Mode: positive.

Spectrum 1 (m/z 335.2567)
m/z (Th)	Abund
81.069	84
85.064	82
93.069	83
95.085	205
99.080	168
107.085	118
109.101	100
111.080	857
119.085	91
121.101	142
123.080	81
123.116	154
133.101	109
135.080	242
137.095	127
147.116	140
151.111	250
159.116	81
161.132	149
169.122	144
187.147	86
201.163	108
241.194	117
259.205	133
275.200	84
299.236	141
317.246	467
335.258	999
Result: Likely formula C21H34O3 ([M+H]+, ion C21H35O3+). Retention time: 548 s.
Peak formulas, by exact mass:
- 335.258 precursor
- 317.246 C21H33O2+ (H2O lost)
- 299.236 C21H31O+ (2 H2O lost)
- 275.200 C18H27O2+ (C3H8O lost)
- 259.205 C18H27O+ (C3H8O2 lost)
- 241.194 C18H25+ (C3H10O3 lost)
- 201.163 C15H21+
- 187.147 C14H19+
- 169.122 C10H17O2+
- 161.132 C12H17+
- 159.116 C12H15+
- 151.111 C10H15O+
- 147.116 C11H15+
- 137.095 C9H13O+
- 135.080 C9H11O+
- 133.101 C10H13+
- 123.116 C9H15+
- 123.080 C8H11O+
- 121.101 C9H13+
- 119.085 C9H11+
- 111.080 C7H11O+
- 109.101 C8H13+
- 107.085 C8H11+
- 99.080 C6H11O+
- 95.085 C7H11+
- 93.069 C7H9+
- 85.064 C5H9O+
- 81.069 C6H9+

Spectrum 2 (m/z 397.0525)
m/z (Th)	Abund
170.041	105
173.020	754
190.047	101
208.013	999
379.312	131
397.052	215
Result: Fluopyram, O=C(NCCc1ncc(C(F)(F)F)cc1Cl)c1ccccc1C(F)(F)F; C16H11ClF6N2O, [M+H]+. No standard was run. Class: Benzene and substituted derivatives. Retention time: 519 s.
Possible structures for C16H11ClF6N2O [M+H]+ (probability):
- Fluopyram, O=C(NCCc1ncc(C(F)(F)F)cc1Cl)c1ccccc1C(F)(F)F 0.94
- other 0.06
Peak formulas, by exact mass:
- 397.052 precursor
- 208.013 C8H6ClF3N+ (piece *CCc1ncc(C(F)(F)F)cc1Cl)
- 190.047 C8H7F3NO+ (piece *NC(=O)c1ccccc1C(F)(F)F)
- 173.020 C8H4F3O+ (piece *C(=O)c1ccccc1C(F)(F)F)
- 170.041 C8H6F2NO+

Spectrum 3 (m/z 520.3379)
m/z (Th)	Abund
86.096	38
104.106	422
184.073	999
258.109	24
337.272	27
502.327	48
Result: Lipid: LPC 18:2 (C26H50NO7P, [M+H]+). Retention time: 545 s.
Peak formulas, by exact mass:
- 502.327 C26H49NO6P+ (H2O lost)
- 184.073 C5H15NO4P+
- 104.106 C5H14NO+

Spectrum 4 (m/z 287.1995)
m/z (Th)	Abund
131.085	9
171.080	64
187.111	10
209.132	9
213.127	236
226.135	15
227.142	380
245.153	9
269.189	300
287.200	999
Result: Likely formula C19H26O2 ([M+H]+, ion C19H27O2+). Class: Prenol lipids. Retention time: 530 s.
Possible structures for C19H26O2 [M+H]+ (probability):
- 19-Nor-4-hydroxyabieta-8,11,13-trien-7-one, CC(C)c1ccc2c(c1)C(=O)CC1C(C)(O)CCCC21C 0.40
- 1,12-dihydroxy-20-norabieta-5(10),8,11,13-tetraene, CC(C)c1cc2c(cc1O)C1=C(CC2)C(C)(C)CCC1O 0.10
- COc1cc2c(cc1C(C)C)C=C1C(C)(O)CCCC12C 0.06
- other 0.44
Peak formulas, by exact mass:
- 287.200 precursor
- 269.189 C19H25O+ (H2O lost)
- 227.142 C16H19O+ (C3H8O lost)
- 213.127 C15H17O+ (C4H10O lost)
- 171.080 C12H11O+

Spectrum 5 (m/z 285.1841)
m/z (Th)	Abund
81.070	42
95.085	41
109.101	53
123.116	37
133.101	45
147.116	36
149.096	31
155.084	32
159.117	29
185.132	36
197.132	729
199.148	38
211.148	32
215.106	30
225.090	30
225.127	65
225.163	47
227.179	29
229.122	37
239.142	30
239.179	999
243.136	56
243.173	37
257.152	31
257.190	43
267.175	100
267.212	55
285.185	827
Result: Ion formula C19H25O2+; adduct and structure open. Retention time: 579 s.
Peak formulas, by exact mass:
- 285.185 precursor
- 257.190 C18H25O+ (CO lost)
- 239.179 C18H23+ (CH2O2 lost)
- 225.163 C17H21+ (C2H4O2 lost)
- 225.127 C16H17O+ (C3H8O lost)
- 197.132 C15H17+ (C4H8O2 lost)
- 133.101 C10H13+
- 109.101 C8H13+
- 95.085 C7H11+
- 81.070 C6H9+

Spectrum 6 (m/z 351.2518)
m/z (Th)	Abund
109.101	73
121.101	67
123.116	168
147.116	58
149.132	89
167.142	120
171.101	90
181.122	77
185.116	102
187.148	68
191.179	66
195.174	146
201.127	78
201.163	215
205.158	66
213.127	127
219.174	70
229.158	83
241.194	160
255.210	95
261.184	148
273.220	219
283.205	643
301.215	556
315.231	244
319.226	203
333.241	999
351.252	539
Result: Ion formula C21H35O4+; adduct and structure open. Class: Prenol lipids. Retention time: 598 s.
Peak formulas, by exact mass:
- 351.252 precursor
- 333.241 C21H33O3+ (H2O lost)
- 319.226 C20H31O3+ (CH4O lost)
- 315.231 C21H31O2+ (2 H2O lost)
- 301.215 C20H29O2+ (CH6O2 lost)
- 283.205 C20H27O+ (CH8O3 lost)
- 273.220 C19H29O+ (C2H6O3 lost)
- 261.184 C17H25O2+ (C4H10O2 lost)
- 255.210 C19H27+ (C2H8O4 lost)
- 241.194 C18H25+
- 219.174 C15H23O+
- 205.158 C14H21O+
- 201.163 C15H21+
- 195.174 C13H23O+
- 191.179 C14H23+
- 187.148 C14H19+
- 185.116 C10H17O3+
- 181.122 C11H17O2+
- 171.101 C9H15O3+
- 167.142 C11H19O+
- 149.132 C11H17+
- 147.116 C11H15+
- 123.116 C9H15+
- 121.101 C9H13+
- 109.101 C8H13+

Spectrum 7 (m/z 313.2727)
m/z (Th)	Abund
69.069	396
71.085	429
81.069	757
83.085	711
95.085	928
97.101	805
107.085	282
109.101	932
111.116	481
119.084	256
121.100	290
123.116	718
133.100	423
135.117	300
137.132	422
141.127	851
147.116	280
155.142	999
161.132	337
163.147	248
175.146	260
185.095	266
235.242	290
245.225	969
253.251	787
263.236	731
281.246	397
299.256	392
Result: Ion formula C19H37O3+; adduct and structure open. Class: Fatty Acyls. Retention time: 593 s.
Peak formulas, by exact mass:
- 299.256 C18H35O3+ (CH2 lost)
- 281.246 C18H33O2+ (CH4O lost)
- 263.236 C18H31O+ (CH6O2 lost)
- 253.251 C17H33O+ (C2H4O2 lost)
- 245.225 C18H29+ (CH8O3 lost)
- 235.242 C17H31+ (C2H6O3 lost)
- 163.147 C12H19+
- 161.132 C12H17+
- 155.142 C10H19O+
- 147.116 C11H15+
- 141.127 C9H17O+
- 137.132 C10H17+
- 135.117 C10H15+
- 133.100 C10H13+
- 123.116 C9H15+
- 121.100 C9H13+
- 119.084 C9H11+
- 111.116 C8H15+
- 109.101 C8H13+
- 107.085 C8H11+
- 97.101 C7H13+
- 95.085 C7H11+
- 83.085 C6H11+
- 81.069 C6H9+
- 71.085 C5H11+
- 69.069 C5H9+

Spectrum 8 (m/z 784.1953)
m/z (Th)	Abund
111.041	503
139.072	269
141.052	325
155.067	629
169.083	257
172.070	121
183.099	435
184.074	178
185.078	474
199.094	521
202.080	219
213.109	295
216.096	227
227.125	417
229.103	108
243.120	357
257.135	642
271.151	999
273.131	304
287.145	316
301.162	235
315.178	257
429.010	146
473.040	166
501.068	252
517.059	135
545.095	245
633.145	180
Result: No confident match or formula. Retention time: 584 s.

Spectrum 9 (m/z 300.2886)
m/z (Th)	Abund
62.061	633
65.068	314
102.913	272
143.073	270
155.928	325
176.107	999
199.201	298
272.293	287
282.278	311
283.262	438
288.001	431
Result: Fragments are those of a N-acylethanolamine. Mass fits NAE 16:0, C18H37NO2, as [M+H]+. Retention time: 614 s.
Peak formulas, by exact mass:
- 283.262 C18H35O2+ (NH3 lost)
- 282.278 C18H36NO+ (H2O lost)
- 272.293 C17H38NO+ (CO lost)
- 62.061 C2H8NO+

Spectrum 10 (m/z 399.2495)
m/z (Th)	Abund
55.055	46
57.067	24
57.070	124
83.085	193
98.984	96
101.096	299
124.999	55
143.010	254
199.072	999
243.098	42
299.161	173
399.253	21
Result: [M+H]+, C18H39O7P, CCCCOCCOP(=O)(OCCOCCCC)OCCOCCCC, Tri(butoxyethyl)phosphate [level 2] Isomers are not excluded. Compound class: Organic acids and derivatives > Organic phosphoric acids and derivatives. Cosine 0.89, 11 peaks. Retention time: 575 s.
Peak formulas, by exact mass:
- 399.253 precursor
- 299.161 C12H28O6P+
- 243.098 C8H20O6P+
- 199.072 C6H16O5P+
- 143.010 C2H8O5P+
- 124.999 C2H6O4P+
- 101.096 C6H13O+
- 98.984 H4O4P+
- 83.085 C6H11+
- 57.070 C4H9+

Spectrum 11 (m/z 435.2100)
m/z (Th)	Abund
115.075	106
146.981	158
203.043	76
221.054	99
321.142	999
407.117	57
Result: Likely formula C18H37O8P ([M+Na]+, ion C18H37NaO8P+). Class: Organic phosphoric acids and derivatives. Retention time: 555 s.
Possible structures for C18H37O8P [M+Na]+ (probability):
- bis(2-butoxyethyl) 2-(4-oxobutoxy)ethyl phosphate, CCCCOCCOP(=O)(OCCOCCCC)OCCOCCCC=O 0.11
- CCCCOCCOP(=O)(OCCOCCCC)OCCOC(=O)CCC (in silico) 0.08
- CCCCOCCOP(=O)(OCCOCCCC)OCCOC(=O)C(C)C (in silico) 0.03
- other 0.78
Peak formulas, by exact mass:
- 321.142 C12H27NaO6P+
- 221.054 C6H15NaO5P+
- 203.043 C6H13NaO4P+
- 146.981 C2H5NaO4P+
- 115.075 C6H11O2+

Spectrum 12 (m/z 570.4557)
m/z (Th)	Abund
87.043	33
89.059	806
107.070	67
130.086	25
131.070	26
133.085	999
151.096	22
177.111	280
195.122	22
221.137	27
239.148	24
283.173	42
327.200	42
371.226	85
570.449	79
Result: Likely formula C29H60O9 ([M+NH4]+, ion C29H64NO9+). Class: Organooxygen compounds. Retention time: 621 s.
Possible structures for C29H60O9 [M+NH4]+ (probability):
- CCCCCCCCCCCC(C)OCCOCCOCCOCCOCCOCCOCCOCCO 0.26
- CCCCCCCCCCCCCOCCOCCOCCOCCOCCOCCOCCOCCO 0.14
- CCCCCCCCCCC(CC)OCCOCCOCCOCCOCCOCCOCCOCCO (in silico) 0.04
- CCCCCCC(CCCCCC)OCCOCCOCCOCCOCCOCCOCCOCCO (in silico) 0.03
- other 0.53
Peak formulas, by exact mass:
- 570.449 precursor
- 371.226 C16H35O9+
- 327.200 C14H31O8+
- 283.173 C12H27O7+
- 177.111 C8H17O4+
- 133.085 C6H13O3+
- 107.070 C4H11O3+
- 89.059 C4H9O2+

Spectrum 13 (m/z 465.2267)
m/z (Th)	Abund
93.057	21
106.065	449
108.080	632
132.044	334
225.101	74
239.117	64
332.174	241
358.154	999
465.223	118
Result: Likely formula C29H28N4O2 ([M+H]+, ion C29H29N4O2+). Class: Benzene and substituted derivatives. Retention time: 554 s.
Possible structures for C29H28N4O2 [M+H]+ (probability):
- Cc1ccc(NC(=O)Nc2ccc(Cc3ccc(NC(=O)Nc4ccc(C)cc4)cc3)cc2)cc1 0.30
- Cc1cccc(NC(=O)Nc2ccc(Cc3ccc(NC(=O)Nc4cccc(C)c4)cc3)cc2)c1 0.22
- Cc1ccccc1NC(=O)Nc1ccc(Cc2ccc(NC(=O)Nc3ccccc3C)cc2)cc1 0.07
- other 0.41
Peak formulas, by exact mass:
- 465.223 precursor
- 358.154 C22H20N3O2+
- 332.174 C21H22N3O+
- 239.117 C15H15N2O+
- 225.101 C14H13N2O+
- 132.044 C8H6NO+
- 108.080 C7H10N+
- 106.065 C7H8N+

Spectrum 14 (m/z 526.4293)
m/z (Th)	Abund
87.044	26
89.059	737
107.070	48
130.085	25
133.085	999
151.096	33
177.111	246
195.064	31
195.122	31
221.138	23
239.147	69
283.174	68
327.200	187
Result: Likely formula C27H56O8 ([M+NH4]+, ion C27H60NO8+). Class: Organooxygen compounds. Retention time: 622 s.
Possible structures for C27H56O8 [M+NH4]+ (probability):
- CCCCCCCCCCCCCOCCOCCOCCOCCOCCOCCOCCO 0.19
- CCCCCCCCCCCC(C)OCCOCCOCCOCCOCCOCCOCCO (in silico) 0.10
- other 0.71
Peak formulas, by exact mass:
- 327.200 C14H31O8+
- 283.174 C12H27O7+
- 239.147 C10H23O6+
- 107.070 C4H11O3+

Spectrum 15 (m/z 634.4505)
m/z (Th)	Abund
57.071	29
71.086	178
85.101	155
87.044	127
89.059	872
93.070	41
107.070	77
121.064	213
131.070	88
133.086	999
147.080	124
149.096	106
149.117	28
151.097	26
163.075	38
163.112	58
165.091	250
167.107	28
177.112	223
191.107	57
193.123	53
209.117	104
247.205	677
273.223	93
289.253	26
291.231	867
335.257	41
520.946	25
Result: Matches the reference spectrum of Nonoxynol-9. Formula C33H60O10, ion [M+NH4]+, structure CCCCCCCCCc1ccc(OCCOCCOCCOCCOCCOCCOCCOCCOCCO)cc1. Class: Phenol ethers. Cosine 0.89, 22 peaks. Retention time: 593 s.
Peak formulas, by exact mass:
- 335.257 C21H35O3+ (piece *CCOCCOCCOc1ccc(CCCCCCCCC)cc1)
- 291.231 C19H31O2+ (piece *CCOCCOc1ccc(CCCCCCCCC)cc1)
- 247.205 C17H27O+ (piece *CCOc1ccc(CCCCCCCCC)cc1)
- 209.117 C12H17O3+
- 177.112 C8H17O4+ (piece *CCOCCOCCOCCO)
- 165.091 C10H13O2+
- 163.112 C11H15O+
- 149.096 C10H13O+
- 147.080 C10H11O+
- 133.086 C6H13O3+ (piece *CCOCCOCCO)
- 131.070 C6H11O3+
- 121.064 C8H9O+
- 107.070 C4H11O3+ (piece *OCCOCCO)
- 93.070 C7H9+
- 89.059 C4H9O2+ (piece *CCOCCO)
- 87.044 C4H7O2+
- 85.101 C6H13+ (piece *CCCCCC)
- 71.086 C5H11+ (piece *CCCCC)
- 57.071 C4H9+ (piece *CCCC)

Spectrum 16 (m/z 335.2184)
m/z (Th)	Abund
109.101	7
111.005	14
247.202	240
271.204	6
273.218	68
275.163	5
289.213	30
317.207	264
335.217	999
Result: Likely formula C18H32O4 ([M+Na]+, ion C18H32NaO4+). Retention time: 513 s.
Peak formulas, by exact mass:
- 335.217 precursor
- 317.207 C18H30NaO3+ (H2O lost)
- 289.213 C17H30NaO2+ (CH2O2 lost)
- 273.218 C17H30NaO+ (CH2O3 lost)
- 247.202 C15H28NaO+ (C3H4O3 lost)
- 111.005 C3H4NaO3+

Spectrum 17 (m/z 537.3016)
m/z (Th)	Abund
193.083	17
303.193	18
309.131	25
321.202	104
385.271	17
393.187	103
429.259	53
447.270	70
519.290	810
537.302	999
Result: Likely formula C27H46O9 ([M+Na]+, ion C27H46NaO9+). Retention time: 517 s.
Peak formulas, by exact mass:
- 537.302 precursor
- 519.290 C27H44NaO8+ (H2O lost)
- 447.270 C24H40NaO6+ (C3H6O3 lost)
- 429.259 C24H38NaO5+
- 393.187 C19H30NaO7+
- 321.202 C17H30NaO4+

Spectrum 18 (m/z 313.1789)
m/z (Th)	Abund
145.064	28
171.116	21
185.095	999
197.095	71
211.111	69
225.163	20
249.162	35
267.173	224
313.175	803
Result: Unassigned. Retention time: 540 s.

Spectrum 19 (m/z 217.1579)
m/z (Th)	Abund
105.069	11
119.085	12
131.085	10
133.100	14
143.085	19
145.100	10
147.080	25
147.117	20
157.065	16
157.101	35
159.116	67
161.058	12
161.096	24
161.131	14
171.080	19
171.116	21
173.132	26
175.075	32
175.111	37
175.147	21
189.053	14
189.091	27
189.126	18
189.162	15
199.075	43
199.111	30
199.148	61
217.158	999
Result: Ion formula C15H21O+; adduct and structure open. Retention time: 517 s.
Peak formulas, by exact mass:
- 217.158 precursor
- 199.148 C15H19+ (H2O lost)
- 189.126 C13H17O+ (C2H4 lost)
- 175.147 C13H19+ (C2H2O lost)
- 175.111 C12H15O+ (C3H6 lost)
- 173.132 C13H17+ (C2H4O lost)
- 171.116 C13H15+ (C2H6O lost)
- 161.096 C11H13O+ (C4H8 lost)
- 159.116 C12H15+ (C3H6O lost)
- 157.101 C12H13+ (C3H8O lost)
- 147.117 C11H15+ (C4H6O lost)
- 147.080 C10H11O+ (C5H10 lost)
- 143.085 C11H11+ (C4H10O lost)
- 133.100 C10H13+ (C5H8O lost)
- 131.085 C10H11+ (C5H10O lost)
- 119.085 C9H11+ (C6H10O lost)
- 105.069 C8H9+

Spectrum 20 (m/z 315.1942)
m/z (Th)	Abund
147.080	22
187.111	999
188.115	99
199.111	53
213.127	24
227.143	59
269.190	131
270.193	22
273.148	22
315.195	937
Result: Putatively 1,4a-dimethyl-9-oxo-7-propan-2-yl-3,4,10,10a-tetrahydro-2H-phenanthrene-1-carboxylic acid (C20H26O3, [M+H]+): CC(C)c1ccc2c(c1)C(=O)CC1C(C)(C(=O)O)CCCC21C Stereochemistry is not determined. Compound class: Lipids and lipid-like molecules / Prenol lipids. Retention time: 547 s.
Peak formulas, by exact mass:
- 315.195 precursor
- 273.148 C17H21O3+ (C3H6 lost)
- 269.190 C19H25O+ (CH2O2 lost)
- 227.143 C16H19O+ (C4H8O2 lost)
- 213.127 C15H17O+
- 199.111 C14H15O+
- 187.111 C13H15O+
- 147.080 C10H11O+

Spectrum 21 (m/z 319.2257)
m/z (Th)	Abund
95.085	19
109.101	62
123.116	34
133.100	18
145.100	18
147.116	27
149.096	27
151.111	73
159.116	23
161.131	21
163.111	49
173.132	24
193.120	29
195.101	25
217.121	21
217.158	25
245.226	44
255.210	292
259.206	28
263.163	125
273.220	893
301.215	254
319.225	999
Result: Likely formula C20H30O3 ([M+H]+, ion C20H31O3+). Class: Prenol lipids. Retention time: 577 s.
Possible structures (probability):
- Isosteviol, CC12CCC3C(CCC4C(C)(C(=O)O)CCCC34C)(CC1=O)C2 as [M+H]+ 0.12
- Steviol, C=C1CC23CCC4C(C)(C(=O)O)CCCC4(C)C2CCC1(O)C3 as [M+H]+ 0.09
- C=C1CCC2C(C)(C(=O)O)CCCC2(C)C1CCC(=CCO)CO as [M+H-H2O]+ 0.07
- CC(C)C1=CC2(O)CCC3C(C)(C)CCCC34C(=O)OC24CC1 as [M+H]+ 0.05
- other 0.67
Peak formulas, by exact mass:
- 319.225 precursor
- 301.215 C20H29O2+ (H2O lost)
- 273.220 C19H29O+ (CH2O2 lost)
- 263.163 C16H23O3+ (C4H8 lost)
- 255.210 C19H27+ (CH2O2 + H2O lost)
- 245.226 C18H29+ (C2H2O3 lost)
- 163.111 C11H15O+
- 151.111 C10H15O+
- 109.101 C8H13+

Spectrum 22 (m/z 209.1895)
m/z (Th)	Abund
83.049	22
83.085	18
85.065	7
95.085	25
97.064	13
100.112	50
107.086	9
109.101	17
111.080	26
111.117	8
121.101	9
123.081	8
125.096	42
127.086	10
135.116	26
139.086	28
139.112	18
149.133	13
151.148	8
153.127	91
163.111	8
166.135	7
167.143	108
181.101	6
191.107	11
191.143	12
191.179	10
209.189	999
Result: Ion formula C14H25O+; adduct and structure open. Class: Organooxygen compounds. Retention time: 571 s.
Possible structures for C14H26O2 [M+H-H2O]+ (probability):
- 2,4,7,9-Tetramethyl-5-decyne-4,7-diol, CC(C)CC(C)(O)C#CC(C)(O)CC(C)C 0.20
- other 0.80
Peak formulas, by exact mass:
- 209.189 precursor
- 191.179 C14H23+ (H2O lost)
- 167.143 C11H19O+ (C3H6 lost)
- 153.127 C10H17O+ (C4H8 lost)
- 151.148 C11H19+ (C3H6O lost)
- 149.133 C11H17+ (C3H8O lost)
- 139.112 C9H15O+ (C5H10 lost)
- 135.116 C10H15+ (C4H10O lost)
- 125.096 C8H13O+ (C6H12 lost)
- 123.081 C8H11O+ (C6H14 lost)
- 121.101 C9H13+ (C5H12O lost)
- 111.117 C8H15+ (C6H10O lost)
- 111.080 C7H11O+ (C7H14 lost)
- 109.101 C8H13+
- 107.086 C8H11+
- 97.064 C6H9O+
- 95.085 C7H11+
- 85.065 C5H9O+
- 83.085 C6H11+
- 83.049 C5H7O+

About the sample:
Source given for the study: environmental samples
Mass spectrometer: LTQ Orbitrap Elite
Material: sea spray aerosol on filter
Data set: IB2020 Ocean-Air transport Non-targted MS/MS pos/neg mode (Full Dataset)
